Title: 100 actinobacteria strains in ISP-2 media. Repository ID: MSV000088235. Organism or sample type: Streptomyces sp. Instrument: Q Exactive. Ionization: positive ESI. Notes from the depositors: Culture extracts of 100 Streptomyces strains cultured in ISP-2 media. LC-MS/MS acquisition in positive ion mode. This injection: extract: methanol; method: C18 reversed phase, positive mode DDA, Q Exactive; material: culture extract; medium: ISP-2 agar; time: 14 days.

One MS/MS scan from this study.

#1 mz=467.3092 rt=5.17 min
101.060:1 111.080:1 113.060:2[C6H9O2+] 115.075:1 123.080:1[C8H11O+] 131.070:1 151.084:34[C6H12N2NaO+] 152.088:1 183.099:1 197.115:1 293.184:6[C14H26N2NaO3+] 307.199:8[C15H28N2NaO3+] 339.215:35[C17H32NaO5+] 340.218:3 467.310:100[C23H44N2NaO6+ precursor]

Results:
1 (467.3092): Ion C23H44N2NaO6+, likely [M+Na]+ of C23H44N2O6; structure open. Class: Carboxylic acids and derivatives. Another ion of the same compound would help confirm this.
